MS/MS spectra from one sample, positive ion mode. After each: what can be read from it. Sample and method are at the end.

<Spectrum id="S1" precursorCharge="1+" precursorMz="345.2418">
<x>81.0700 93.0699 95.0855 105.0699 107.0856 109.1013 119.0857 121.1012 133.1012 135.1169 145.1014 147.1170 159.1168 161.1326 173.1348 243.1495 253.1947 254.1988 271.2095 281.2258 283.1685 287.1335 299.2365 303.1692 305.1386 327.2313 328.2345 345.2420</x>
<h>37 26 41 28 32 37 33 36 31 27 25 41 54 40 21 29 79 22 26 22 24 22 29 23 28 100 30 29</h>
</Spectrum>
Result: The ion is C22H33O3+. (p = 1.00). tR 3.7 min.
Peaks: 345.2420 precursor | 327.2313 C22H31O2+ (loss of H2O) | 299.2365 C21H31O+ (loss of CH2O2) | 283.1685 C19H23O2+ (loss of C3H10O) | 281.2258 C21H29+ (loss of CH2O2 + H2O) | 253.1947 C19H25+ (loss of C3H8O3) | 161.1326 C12H17+ | 159.1168 C12H15+ | 147.1170 C11H15+ | 145.1014 C11H13+ | 135.1169 C10H15+ | 133.1012 C10H13+ | 119.0857 C9H11+ | 109.1013 C8H13+ | 107.0856 C8H11+ | 105.0699 C8H9+ | 95.0855 C7H11+ | 93.0699 C7H9+ | 81.0700 C6H9+

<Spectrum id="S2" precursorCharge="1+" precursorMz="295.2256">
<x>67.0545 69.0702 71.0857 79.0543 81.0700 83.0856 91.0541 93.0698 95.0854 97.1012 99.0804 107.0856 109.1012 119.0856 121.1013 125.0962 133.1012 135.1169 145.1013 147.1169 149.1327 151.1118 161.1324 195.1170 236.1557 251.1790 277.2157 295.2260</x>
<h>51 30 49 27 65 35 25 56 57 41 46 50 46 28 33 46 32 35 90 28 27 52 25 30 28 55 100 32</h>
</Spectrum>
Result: The ion is C18H31O3+. (p = 1.00). tR 3.9 min.
Peaks: 295.2260 precursor | 277.2157 C18H29O2+ (loss of H2O) | 161.1324 C12H17+ | 151.1118 C10H15O+ | 149.1327 C11H17+ | 147.1169 C11H15+ | 145.1013 C11H13+ | 135.1169 C10H15+ | 133.1012 C10H13+ | 125.0962 C8H13O+ | 119.0856 C9H11+ | 109.1012 C8H13+ | 107.0856 C8H11+ | 99.0804 C6H11O+ | 97.1012 C7H13+ | 95.0854 C7H11+ | 93.0698 C7H9+ | 91.0541 C7H7+ | 83.0856 C6H11+ | 81.0700 C6H9+ | 79.0543 C6H7+ | 71.0857 C5H11+ | 69.0702 C5H9+ | 67.0545 C5H7+

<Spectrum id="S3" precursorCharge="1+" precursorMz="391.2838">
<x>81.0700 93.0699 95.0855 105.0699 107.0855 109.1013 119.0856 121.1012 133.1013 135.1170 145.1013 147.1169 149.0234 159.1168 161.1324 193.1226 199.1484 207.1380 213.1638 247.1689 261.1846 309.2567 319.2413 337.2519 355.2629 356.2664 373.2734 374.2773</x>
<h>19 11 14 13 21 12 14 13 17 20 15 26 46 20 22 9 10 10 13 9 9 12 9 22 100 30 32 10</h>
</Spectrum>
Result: The ion is C24H39O4+. (p = 1.00). tR 3.8 min.
Peaks: 373.2734 C24H37O3+ (loss of H2O) | 355.2629 C24H35O2+ (loss of 2 H2O) | 337.2519 C24H33O+ (loss of 3 H2O) | 319.2413 C24H31+ (loss of H8O4) | 309.2567 C23H33+ (loss of CH6O4) | 261.1846 C17H25O2+ | 247.1689 C16H23O2+ | 213.1638 C16H21+ | 207.1380 C13H19O2+ | 199.1484 C15H19+ | 193.1226 C12H17O2+ | 161.1324 C12H17+ | 159.1168 C12H15+ | 149.0234 C8H5O3+ | 147.1169 C11H15+ | 145.1013 C11H13+ | 135.1170 C10H15+ | 133.1013 C10H13+ | 119.0856 C9H11+ | 109.1013 C8H13+ | 107.0855 C8H11+ | 105.0699 C8H9+ | 95.0855 C7H11+ | 93.0699 C7H9+ | 81.0700 C6H9+

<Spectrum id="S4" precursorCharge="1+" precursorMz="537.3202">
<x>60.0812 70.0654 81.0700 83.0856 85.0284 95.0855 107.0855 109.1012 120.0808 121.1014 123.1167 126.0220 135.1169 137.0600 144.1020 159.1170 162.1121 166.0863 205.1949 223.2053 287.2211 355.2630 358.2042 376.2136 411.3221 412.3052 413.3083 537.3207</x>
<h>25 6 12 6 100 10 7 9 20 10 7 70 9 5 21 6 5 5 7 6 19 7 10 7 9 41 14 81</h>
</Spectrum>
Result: Likely formula C25H48N2O8S ([M+H]+, ion C25H49N2O8S+). (p = 0.96). tR 3.8 min.
Peaks: 537.3207 precursor | 412.3052 C23H42NO5+ | 411.3221 C23H43N2O4+ | 376.2136 C18H34NO5S+ | 358.2042 C18H32NO4S+ | 355.2630 C24H35O2+ | 287.2211 C16H31O4+ | 223.2053 C15H27O+ | 205.1949 C15H25+ | 166.0863 C9H12NO2+ | 162.1121 C7H16NO3+ | 159.1170 C12H15+ | 144.1020 C7H14NO2+ | 137.0600 C8H9O2+ | 135.1169 C10H15+ | 126.0220 C2H8NO3S+ | 123.1167 C9H15+ | 120.0808 C8H10N+ | 109.1012 C8H13+ | 107.0855 C8H11+ | 95.0855 C7H11+ | 85.0284 C4H5O2+ | 83.0856 C6H11+ | 81.0700 C6H9+ | 70.0654 C4H8N+ | 60.0812 C3H10N+
Ranked candidates for C25H48N2O8S [M+H]+: C[N+](C)(C)CC(CC(=O)[O-])OC(=O)CCCCCCCCCCCCCCC(=O)NCCS(=O)(=O)O (in silico) (0.21) | something else (0.79)

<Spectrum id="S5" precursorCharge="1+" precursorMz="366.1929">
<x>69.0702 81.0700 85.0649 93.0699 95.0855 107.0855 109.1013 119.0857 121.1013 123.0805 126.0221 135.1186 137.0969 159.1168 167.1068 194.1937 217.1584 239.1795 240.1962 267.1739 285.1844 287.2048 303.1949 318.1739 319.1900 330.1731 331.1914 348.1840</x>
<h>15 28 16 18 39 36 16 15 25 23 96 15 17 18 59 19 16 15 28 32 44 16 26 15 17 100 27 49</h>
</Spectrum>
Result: Likely formula C16H31NO6S ([M+H]+, ion C16H32NO6S+). (p = 0.96). tR 3.6 min.
Peaks: 348.1840 C16H30NO5S+ (loss of H2O) | 330.1731 C16H28NO4S+ (loss of 2 H2O) | 318.1739 C15H28NO4S+ (loss of CH4O2) | 240.1962 C14H26NO2+ | 217.1584 C15H21O+ | 167.1068 C10H15O2+ | 159.1168 C12H15+ | 137.0969 C9H13O+ | 126.0221 C2H8NO3S+ | 123.0805 C8H11O+ | 119.0857 C9H11+ | 109.1013 C8H13+ | 107.0855 C8H11+ | 95.0855 C7H11+ | 93.0699 C7H9+ | 85.0649 C5H9O+ | 81.0700 C6H9+ | 69.0702 C5H9+
Ranked candidates for C16H31NO6S [M+H]+: O=C(O)CCCCCCCCCCCCC(=O)NCCS(=O)(=O)O (in silico) (0.18) | something else (0.82)

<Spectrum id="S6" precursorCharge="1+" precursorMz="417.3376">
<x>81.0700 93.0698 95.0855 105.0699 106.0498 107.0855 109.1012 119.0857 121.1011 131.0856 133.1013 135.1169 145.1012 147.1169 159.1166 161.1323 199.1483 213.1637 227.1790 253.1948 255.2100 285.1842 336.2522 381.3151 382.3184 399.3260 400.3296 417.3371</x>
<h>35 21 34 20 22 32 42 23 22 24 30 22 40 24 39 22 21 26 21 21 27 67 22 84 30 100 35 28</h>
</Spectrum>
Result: The ion is C27H45O3+. (p = 1.00). tR 3.9 min.
Peaks: 417.3371 precursor | 399.3260 C27H43O2+ (loss of H2O) | 381.3151 C27H41O+ (loss of 2 H2O) | 255.2100 C19H27+ | 227.1790 C17H23+ | 213.1637 C16H21+ | 199.1483 C15H19+ | 161.1323 C12H17+ | 159.1166 C12H15+ | 147.1169 C11H15+ | 145.1012 C11H13+ | 135.1169 C10H15+ | 133.1013 C10H13+ | 131.0856 C10H11+ | 119.0857 C9H11+ | 109.1012 C8H13+ | 107.0855 C8H11+ | 105.0699 C8H9+ | 95.0855 C7H11+ | 93.0698 C7H9+ | 81.0700 C6H9+

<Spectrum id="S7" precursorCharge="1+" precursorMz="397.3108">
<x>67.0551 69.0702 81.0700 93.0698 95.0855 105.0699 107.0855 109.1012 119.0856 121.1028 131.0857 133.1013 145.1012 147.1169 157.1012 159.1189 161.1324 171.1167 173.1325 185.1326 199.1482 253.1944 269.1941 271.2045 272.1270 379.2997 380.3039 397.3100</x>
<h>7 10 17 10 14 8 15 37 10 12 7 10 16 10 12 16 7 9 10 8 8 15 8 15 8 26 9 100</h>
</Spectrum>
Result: The ion is C27H41O2+. Likely class: Steroids and steroid derivatives. (p = 1.00). tR 3.8 min.
Peaks: 397.3100 precursor | 379.2997 C27H39O+ (loss of H2O) | 271.2045 C19H27O+ | 253.1944 C19H25+ | 199.1482 C15H19+ | 185.1326 C14H17+ | 173.1325 C13H17+ | 171.1167 C13H15+ | 161.1324 C12H17+ | 157.1012 C12H13+ | 147.1169 C11H15+ | 145.1012 C11H13+ | 133.1013 C10H13+ | 131.0857 C10H11+ | 119.0856 C9H11+ | 109.1012 C8H13+ | 107.0855 C8H11+ | 105.0699 C8H9+ | 95.0855 C7H11+ | 93.0698 C7H9+ | 81.0700 C6H9+ | 69.0702 C5H9+ | 67.0551 C5H7+

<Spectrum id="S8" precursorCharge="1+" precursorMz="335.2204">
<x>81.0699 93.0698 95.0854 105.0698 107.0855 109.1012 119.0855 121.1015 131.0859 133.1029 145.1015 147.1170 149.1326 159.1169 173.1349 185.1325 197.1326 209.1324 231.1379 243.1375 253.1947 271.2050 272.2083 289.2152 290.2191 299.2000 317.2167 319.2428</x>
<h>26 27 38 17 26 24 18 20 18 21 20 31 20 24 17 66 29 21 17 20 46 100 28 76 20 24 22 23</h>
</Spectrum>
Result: Likely formula C20H30O4 ([M+H]+, ion C20H31O4+). (p = 0.93). tR 3.8 min.
Peaks: 299.2000 C20H27O2+ (loss of 2 H2O) | 289.2152 C19H29O2+ (loss of CH2O2) | 271.2050 C19H27O+ (loss of CH2O2 + H2O) | 253.1947 C19H25+ (loss of CH6O4) | 231.1379 C15H19O2+ | 185.1325 C14H17+ | 159.1169 C12H15+ | 149.1326 C11H17+ | 147.1170 C11H15+ | 145.1015 C11H13+ | 131.0859 C10H11+ | 119.0855 C9H11+ | 109.1012 C8H13+ | 107.0855 C8H11+ | 105.0698 C8H9+ | 95.0854 C7H11+ | 93.0698 C7H9+ | 81.0699 C6H9+
Ranked candidates for C20H30O4 [M+H]+: Agathic acid, C=C1CCC2C(C)(C(=O)O)CCCC2(C)C1CCC(C)=CC(=O)O (0.17) | C=CC1(C)CC(O)C2(CCC3C(C)(C(=O)O)CCCC3(C)C2=O)C1 (0.11) | CC1(C(=O)O)CCCC2(C)C3CCC4CC3(CCC12)CC4C(=O)O (0.07) | something else (0.65)

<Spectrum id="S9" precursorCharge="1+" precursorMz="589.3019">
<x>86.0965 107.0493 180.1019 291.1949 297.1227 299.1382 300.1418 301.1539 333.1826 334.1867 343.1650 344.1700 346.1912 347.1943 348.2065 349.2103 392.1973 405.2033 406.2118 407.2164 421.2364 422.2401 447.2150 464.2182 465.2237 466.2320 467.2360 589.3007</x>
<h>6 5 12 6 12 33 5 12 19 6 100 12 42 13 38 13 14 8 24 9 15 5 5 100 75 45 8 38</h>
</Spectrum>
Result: Likely formula C33H40N4O6 ([M+H]+, ion C33H41N4O6+). (p = 0.98). tR 3.7 min.
Peaks: 589.3007 precursor | 466.2320 C26H32N3O5+ | 465.2237 C26H31N3O5+• | 464.2182 C26H30N3O5+ | 447.2150 C28H31O5+ | 406.2118 C24H28N3O3+ | 405.2033 C21H29N2O6+ | 392.1973 C23H26N3O3+ | 348.2065 C22H26N3O+ | 346.1912 C22H24N3O+ | 343.1650 C19H23N2O4+ | 333.1826 C18H25N2O4+ | 301.1539 C17H21N2O3+ | 299.1382 C17H19N2O3+ | 297.1227 C17H17N2O3+ | 291.1949 C18H27O3+ | 180.1019 C10H14NO2+ | 107.0493 C7H7O+ | 86.0965 C5H12N+
Ranked candidates for C33H40N4O6 [M+H]+: C=CC1=C(C)C(CC2=NC(=Cc3[nH]c(CC4NC(=O)C(C)=C4CC)c(C)c3CCC(=O)O)C(CCC(=O)O)=C2C)NC1=O (0.50) | something else (0.50)

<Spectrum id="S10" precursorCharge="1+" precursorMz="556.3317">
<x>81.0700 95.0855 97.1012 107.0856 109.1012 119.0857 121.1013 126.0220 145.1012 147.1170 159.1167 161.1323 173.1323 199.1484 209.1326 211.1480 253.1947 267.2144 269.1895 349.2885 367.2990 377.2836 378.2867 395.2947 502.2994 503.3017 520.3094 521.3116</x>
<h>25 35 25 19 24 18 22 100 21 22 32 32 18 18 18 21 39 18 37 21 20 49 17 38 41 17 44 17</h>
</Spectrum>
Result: Likely formula C29H49NO7S ([M+H]+, ion C29H50NO7S+). (p = 0.85). tR 3.8 min.
Peaks: 520.3094 C29H46NO5S+ (loss of 2 H2O) | 502.2994 C29H44NO4S+ (loss of 3 H2O) | 395.2947 C27H39O2+ | 377.2836 C27H37O+ | 367.2990 C26H39O+ | 349.2885 C26H37+ | 269.1895 C19H25O+ | 267.2144 C17H31S+ | 253.1947 C19H25+ | 211.1480 C16H19+ | 209.1326 C16H17+ | 199.1484 C15H19+ | 173.1323 C13H17+ | 161.1323 C12H17+ | 159.1167 C12H15+ | 147.1170 C11H15+ | 145.1012 C11H13+ | 126.0220 C2H8NO3S+ | 119.0857 C9H11+ | 109.1012 C8H13+ | 107.0856 C8H11+ | 97.1012 C7H13+ | 95.0855 C7H11+ | 81.0700 C6H9+

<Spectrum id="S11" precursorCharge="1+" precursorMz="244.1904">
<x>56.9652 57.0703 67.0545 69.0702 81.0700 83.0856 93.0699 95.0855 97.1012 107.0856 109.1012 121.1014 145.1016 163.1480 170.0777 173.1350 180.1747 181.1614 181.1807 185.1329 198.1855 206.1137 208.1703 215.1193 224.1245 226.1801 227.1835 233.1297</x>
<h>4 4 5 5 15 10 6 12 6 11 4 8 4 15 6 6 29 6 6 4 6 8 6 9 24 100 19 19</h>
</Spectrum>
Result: Likely formula C13H25NO3 ([M+H]+, ion C13H26NO3+). (p = 0.95). tR 3.8 min.
Peaks: 226.1801 C13H24NO2+ (loss of H2O) | 208.1703 C13H22NO+ (loss of 2 H2O) | 198.1855 C12H24NO+ (loss of CH2O2) | 180.1747 C12H22N+ (loss of CH2O2 + H2O) | 163.1480 C12H19+ (loss of CH7NO3) | 109.1012 C8H13+ | 107.0856 C8H11+ | 97.1012 C7H13+ | 95.0855 C7H11+ | 93.0699 C7H9+ | 83.0856 C6H11+ | 81.0700 C6H9+ | 69.0702 C5H9+ | 67.0545 C5H7+ | 57.0703 C4H9+
Ranked candidates for C13H25NO3 [M+H]+: 12-formamidododecanoic acid, O=CNCCCCCCCCCCCC(=O)O (0.11) | something else (0.89)

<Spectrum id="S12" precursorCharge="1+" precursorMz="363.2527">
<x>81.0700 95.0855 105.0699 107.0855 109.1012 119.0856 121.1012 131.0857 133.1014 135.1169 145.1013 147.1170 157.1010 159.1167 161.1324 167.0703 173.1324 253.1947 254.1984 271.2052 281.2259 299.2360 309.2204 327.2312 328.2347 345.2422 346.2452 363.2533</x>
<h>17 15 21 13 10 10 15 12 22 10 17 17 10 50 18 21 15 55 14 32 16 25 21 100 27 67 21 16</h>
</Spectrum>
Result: Likely formula C22H34O4 ([M+H]+, ion C22H35O4+). Likely class: Steroids and steroid derivatives. (p = 0.83). tR 3.6 min.
Peaks: 363.2533 precursor | 345.2422 C22H33O3+ (loss of H2O) | 327.2312 C22H31O2+ (loss of 2 H2O) | 309.2204 C22H29O+ (loss of 3 H2O) | 299.2360 C21H31O+ (loss of CH2O2 + H2O) | 281.2259 C21H29+ (loss of CH6O4) | 271.2052 C19H27O+ (loss of C3H8O3) | 253.1947 C19H25+ | 173.1324 C13H17+ | 167.0703 C9H11O3+ | 161.1324 C12H17+ | 159.1167 C12H15+ | 157.1010 C12H13+ | 147.1170 C11H15+ | 145.1013 C11H13+ | 135.1169 C10H15+ | 133.1014 C10H13+ | 131.0857 C10H11+ | 119.0856 C9H11+ | 109.1012 C8H13+ | 107.0855 C8H11+ | 105.0699 C8H9+ | 95.0855 C7H11+ | 81.0700 C6H9+
Ranked candidates: Dinorhyocholic acid, CC(C(=O)O)C1CCC2C3C(O)C(O)C4CC(O)CCC4(C)C3CCC12C as [M+H-H2O]+ (0.12) | CC1C(=O)OC2CC3C4CCC5CC(O)C(O)CC5(C)C4CCC3(C)C21 as [M+H]+ (0.09) | CC(C(=O)O)C1CCC2C3CCC4CC(O)CCC4(C)C3C(=O)CC12C as [M+H]+ (0.08) | Dinoravicholic acid, CC(C(=O)O)C1C(O)CC2C3C(O)CC4CC(O)CCC4(C)C3CCC21C as [M+H-H2O]+ (0.07) | something else (0.64)

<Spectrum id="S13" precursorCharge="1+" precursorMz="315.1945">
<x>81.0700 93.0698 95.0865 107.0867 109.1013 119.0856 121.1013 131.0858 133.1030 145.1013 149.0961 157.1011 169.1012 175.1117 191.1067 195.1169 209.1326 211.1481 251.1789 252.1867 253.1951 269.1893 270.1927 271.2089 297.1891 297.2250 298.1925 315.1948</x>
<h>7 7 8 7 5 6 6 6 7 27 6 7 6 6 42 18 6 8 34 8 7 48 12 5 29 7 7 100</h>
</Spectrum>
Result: The ion is C20H27O3+. (p = 1.00). tR 3.9 min.
Peaks: 315.1948 precursor | 269.1893 C19H25O+ (loss of CH2O2) | 253.1951 C19H25+ (loss of CH2O3) | 252.1867 C19H24+• | 251.1789 C19H23+ (loss of CH2O2 + H2O) | 211.1481 C16H19+ | 209.1326 C16H17+ | 195.1169 C15H15+ | 191.1067 C12H15O2+ | 175.1117 C12H15O+ | 169.1012 C13H13+ | 157.1011 C12H13+ | 149.0961 C10H13O+ | 145.1013 C11H13+ | 131.0858 C10H11+ | 119.0856 C9H11+ | 109.1013 C8H13+ | 95.0865 C7H11+ | 93.0698 C7H9+ | 81.0700 C6H9+

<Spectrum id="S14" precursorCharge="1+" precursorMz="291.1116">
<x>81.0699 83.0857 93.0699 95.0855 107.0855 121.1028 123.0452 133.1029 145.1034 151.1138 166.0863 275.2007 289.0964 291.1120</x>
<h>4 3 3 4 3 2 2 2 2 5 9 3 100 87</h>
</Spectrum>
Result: No confident match or formula. tR 3.9 min.

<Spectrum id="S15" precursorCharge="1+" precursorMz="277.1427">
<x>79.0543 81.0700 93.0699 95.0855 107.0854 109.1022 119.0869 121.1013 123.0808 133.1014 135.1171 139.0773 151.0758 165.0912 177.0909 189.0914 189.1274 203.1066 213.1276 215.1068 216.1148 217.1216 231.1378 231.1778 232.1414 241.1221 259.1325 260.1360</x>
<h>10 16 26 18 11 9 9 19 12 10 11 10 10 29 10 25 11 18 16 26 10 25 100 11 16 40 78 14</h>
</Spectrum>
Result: Likely formula C16H20O4 ([M+H]+, ion C16H21O4+). (p = 0.82). tR 3.7 min.
Peaks: 259.1325 C16H19O3+ (loss of H2O) | 241.1221 C16H17O2+ (loss of 2 H2O) | 231.1378 C15H19O2+ (loss of CH2O2) | 217.1216 C14H17O2+ (loss of C2H4O2) | 215.1068 C14H15O2+ (loss of C2H6O2) | 213.1276 C15H17O+ (loss of CH2O2 + H2O) | 203.1066 C13H15O2+ (loss of C3H6O2) | 189.1274 C13H17O+ (loss of C3H4O3) | 189.0914 C12H13O2+ (loss of C4H8O2) | 177.0909 C11H13O2+ | 165.0912 C10H13O2+ | 151.0758 C9H11O2+ | 135.1171 C10H15+ | 133.1014 C10H13+ | 123.0808 C8H11O+ | 107.0854 C8H11+ | 95.0855 C7H11+ | 93.0699 C7H9+ | 81.0700 C6H9+ | 79.0543 C6H7+
Ranked candidates: CC1=C(C)C(=O)C(CCC2(C)CCC(=O)O2)=C(C)C1=O as [M+H]+ (0.21) | CC(=CCC1=C(C)C(=O)C(C)=C(C)C1=O)CCC(=O)O as [M+H]+ (0.16) | Tocopheronic acid, CC1=C(C)C(=O)C(CCC(C)(O)CCC(=O)O)=C(C)C1=O as [M+H-H2O]+ (0.07) | something else (0.56)

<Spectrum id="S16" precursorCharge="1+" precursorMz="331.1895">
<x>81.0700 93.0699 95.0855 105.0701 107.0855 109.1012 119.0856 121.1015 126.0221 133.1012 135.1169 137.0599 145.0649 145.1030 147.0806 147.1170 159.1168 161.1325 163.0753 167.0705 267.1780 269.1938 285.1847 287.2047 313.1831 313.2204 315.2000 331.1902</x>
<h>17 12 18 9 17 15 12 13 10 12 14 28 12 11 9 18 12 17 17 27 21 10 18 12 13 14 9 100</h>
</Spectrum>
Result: The ion is C20H27O4+. (p = 0.96). tR 3.7 min.
Peaks: 331.1902 precursor | 285.1847 C19H25O2+ (loss of CH2O2) | 167.0705 C9H11O3+ | 163.0753 C10H11O2+ | 161.1325 C12H17+ | 159.1168 C12H15+ | 147.1170 C11H15+ | 147.0806 C10H11O+ | 145.0649 C10H9O+ | 137.0599 C8H9O2+ | 135.1169 C10H15+ | 133.1012 C10H13+ | 119.0856 C9H11+ | 109.1012 C8H13+ | 107.0855 C8H11+ | 105.0701 C8H9+ | 95.0855 C7H11+ | 93.0699 C7H9+ | 81.0700 C6H9+

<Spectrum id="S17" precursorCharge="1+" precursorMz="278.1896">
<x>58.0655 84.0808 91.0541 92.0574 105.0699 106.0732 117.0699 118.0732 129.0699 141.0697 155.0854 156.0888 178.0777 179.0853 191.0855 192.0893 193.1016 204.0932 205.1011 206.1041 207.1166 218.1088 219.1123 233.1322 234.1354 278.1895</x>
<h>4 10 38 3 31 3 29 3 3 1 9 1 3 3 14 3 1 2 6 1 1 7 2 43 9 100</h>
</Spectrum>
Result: Level 2: Amitriptyline | C20H23N | [M+H]+ | c1cccc2c1CCc1ccccc1C2=CCCN(C)C Stereochemistry is not determined. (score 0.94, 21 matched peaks). tR 3.8 min.
Peaks: 278.1895 precursor | 233.1322 C18H17+ (loss of C2H7N) | 218.1088 C17H14+• | 207.1166 C16H15+ (piece *C=C1c2ccccc2CCc2ccccc21) | 205.1011 C16H13+ (piece *C=C1c2ccccc2CCc2ccccc21) | 193.1016 C15H13+ (loss of C5H11N) | 191.0855 C15H11+ (loss of C5H13N) | 179.0853 C14H11+ (loss of C6H13N) | 155.0854 C12H11+ | 141.0697 C11H9+ | 129.0699 C10H9+ | 117.0699 C9H9+ | 105.0699 C8H9+ | 91.0541 C7H7+ benzyl/tropylium | 84.0808 C5H10N+ | 58.0655 C3H8N+ dimethyliminium

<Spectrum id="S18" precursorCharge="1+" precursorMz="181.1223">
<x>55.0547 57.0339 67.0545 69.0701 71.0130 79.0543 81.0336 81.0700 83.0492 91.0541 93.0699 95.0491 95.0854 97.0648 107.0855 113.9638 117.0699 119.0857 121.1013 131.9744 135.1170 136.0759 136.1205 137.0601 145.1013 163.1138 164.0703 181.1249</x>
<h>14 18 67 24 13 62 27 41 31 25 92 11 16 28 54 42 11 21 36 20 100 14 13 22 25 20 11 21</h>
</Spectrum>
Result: The ion is C11H17O2+. (p = 1.00). tR 3.8 min.
Peaks: 145.1013 C11H13+ (loss of 2 H2O) | 137.0601 C8H9O2+ (loss of C3H8) | 135.1170 C10H15+ (loss of CH2O2) | 119.0857 C9H11+ (loss of C2H6O2) | 117.0699 C9H9+ (loss of C2H8O2) | 107.0855 C8H11+ (loss of C3H6O2) | 97.0648 C6H9O+ (loss of C5H8O) | 95.0854 C7H11+ (loss of C4H6O2) | 95.0491 C6H7O+ (loss of C5H10O) | 93.0699 C7H9+ (loss of C4H8O2) | 91.0541 C7H7+ (loss of C4H10O2) | 83.0492 C5H7O+ (loss of C6H10O) | 81.0700 C6H9+ | 81.0336 C5H5O+ | 79.0543 C6H7+ | 71.0130 C3H3O2+ | 69.0701 C5H9+ | 67.0545 C5H7+ | 57.0339 C3H5O+ | 55.0547 C4H7+
Ranked candidates for C11H16O2 [M+H]+: Dihydroactinidiolide, CC1(C)CCCC2(C)OC(=O)C=C12 (0.11) | something else (0.89)

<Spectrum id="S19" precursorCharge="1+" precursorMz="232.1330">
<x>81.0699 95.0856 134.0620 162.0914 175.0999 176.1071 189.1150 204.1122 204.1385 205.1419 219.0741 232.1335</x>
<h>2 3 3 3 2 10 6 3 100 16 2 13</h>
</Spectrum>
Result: The ion is C14H18NO2+. (p = 1.00). tR 3.7 min.
Peaks: 232.1335 precursor | 204.1385 C13H18NO+ (loss of CO) | 176.1071 C11H14NO+ (loss of C3H4O)

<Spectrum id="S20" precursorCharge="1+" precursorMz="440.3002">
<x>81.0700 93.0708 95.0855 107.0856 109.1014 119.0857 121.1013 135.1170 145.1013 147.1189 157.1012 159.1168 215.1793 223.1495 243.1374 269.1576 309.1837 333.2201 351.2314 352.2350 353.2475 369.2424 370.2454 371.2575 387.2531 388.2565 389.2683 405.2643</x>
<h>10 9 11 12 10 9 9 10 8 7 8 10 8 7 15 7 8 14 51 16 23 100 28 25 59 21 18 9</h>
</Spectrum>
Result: Likely formula C24H38O6 ([M+NH4]+, ion C24H42NO6+). Likely class: Steroids and steroid derivatives. (p = 0.99). tR 3.8 min.
Peaks: 405.2643 C24H37O5+ (loss of H2O + NH3) | 387.2531 C24H35O4+ (loss of 2 H2O + NH3) | 369.2424 C24H33O3+ (loss of H9NO3) | 351.2314 C24H31O2+ (loss of H11NO4) | 309.1837 C21H25O2+ | 223.1495 C17H19+ | 215.1793 C16H23+ | 159.1168 C12H15+ | 157.1012 C12H13+ | 145.1013 C11H13+ | 135.1170 C10H15+ | 119.0857 C9H11+ | 109.1014 C8H13+ | 107.0856 C8H11+ | 95.0855 C7H11+ | 93.0708 C7H9+ | 81.0700 C6H9+
Ranked candidates for C24H38O6 [M+NH4]+: CC(CCC(=O)O)C1CCC2C3C(=O)C(O)C4CC(O)CCC4(C)C3CC(O)C12C (0.08) | CC(CCC(=O)O)C1CCC2C3C(O)CC4CC(O)CCC4(C)C3C(O)C(=O)C12C (0.05) | something else (0.87)

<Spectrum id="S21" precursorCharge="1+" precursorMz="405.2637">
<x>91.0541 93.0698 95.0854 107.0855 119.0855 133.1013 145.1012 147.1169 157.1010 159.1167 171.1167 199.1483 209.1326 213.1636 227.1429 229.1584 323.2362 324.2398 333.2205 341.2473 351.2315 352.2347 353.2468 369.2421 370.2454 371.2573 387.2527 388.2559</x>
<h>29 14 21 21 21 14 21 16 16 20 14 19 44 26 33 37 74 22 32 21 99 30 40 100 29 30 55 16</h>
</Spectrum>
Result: Likely formula C24H36O5 ([M+H]+, ion C24H37O5+). Likely class: Steroids and steroid derivatives. (p = 0.92). tR 3.9 min.
Peaks: 387.2527 C24H35O4+ (loss of H2O) | 369.2421 C24H33O3+ (loss of 2 H2O) | 351.2315 C24H31O2+ (loss of 3 H2O) | 341.2473 C23H33O2+ (loss of CH2O2 + H2O) | 333.2205 C24H29O+ (loss of H8O4) | 323.2362 C23H31O+ (loss of CH6O4) | 229.1584 C16H21O+ | 227.1429 C16H19O+ | 213.1636 C16H21+ | 209.1326 C16H17+ | 199.1483 C15H19+ | 171.1167 C13H15+ | 159.1167 C12H15+ | 157.1010 C12H13+ | 147.1169 C11H15+ | 145.1012 C11H13+ | 133.1013 C10H13+ | 119.0855 C9H11+ | 107.0855 C8H11+ | 95.0854 C7H11+ | 93.0698 C7H9+ | 91.0541 C7H7+
Ranked candidates for C24H36O5 [M+H]+: 7beta-hydroxy-3,12-dioxo-5beta-cholan-24-oate, CC(CCC(=O)O)C1CCC2C3C(O)CC4CC(=O)CCC4(C)C3CC(=O)C12C (0.10) | something else (0.90)

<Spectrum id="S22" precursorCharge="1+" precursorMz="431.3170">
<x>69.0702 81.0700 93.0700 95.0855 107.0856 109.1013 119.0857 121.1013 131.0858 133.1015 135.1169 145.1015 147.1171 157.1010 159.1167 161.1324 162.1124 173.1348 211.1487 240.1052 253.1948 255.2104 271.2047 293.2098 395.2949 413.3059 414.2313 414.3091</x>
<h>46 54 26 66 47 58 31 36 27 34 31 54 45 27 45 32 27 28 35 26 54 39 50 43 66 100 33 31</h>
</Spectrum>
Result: The ion is C27H43O4+. (p = 1.00). tR 3.6 min.
Peaks: 413.3059 C27H41O3+ (loss of H2O) | 395.2949 C27H39O2+ (loss of 2 H2O) | 293.2098 C18H29O3+ | 271.2047 C19H27O+ | 255.2104 C19H27+ | 253.1948 C19H25+ | 211.1487 C16H19+ | 161.1324 C12H17+ | 159.1167 C12H15+ | 157.1010 C12H13+ | 147.1171 C11H15+ | 145.1015 C11H13+ | 135.1169 C10H15+ | 133.1015 C10H13+ | 131.0858 C10H11+ | 119.0857 C9H11+ | 109.1013 C8H13+ | 107.0856 C8H11+ | 95.0855 C7H11+ | 93.0700 C7H9+ | 81.0700 C6H9+ | 69.0702 C5H9+

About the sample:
Organism or sample type: Mus musculus
MS platform: Q-Exactive
Preparation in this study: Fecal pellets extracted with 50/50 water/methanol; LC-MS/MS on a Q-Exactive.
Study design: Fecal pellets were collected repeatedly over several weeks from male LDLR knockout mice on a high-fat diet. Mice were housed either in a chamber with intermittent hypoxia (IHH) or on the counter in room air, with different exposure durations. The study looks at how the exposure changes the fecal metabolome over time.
This injection: medium: high-fat diet; setting: On counter; material: feces; dose: 4 weeks; latitude and longitude as deposited: 32.84 N, 117.26 W; extract: 50/50 water/methanol; cage: 12; time: collection 4; treatment: room air control; genotype: LDLR knockout
Title: Mouse Fecal Metabolites
Repository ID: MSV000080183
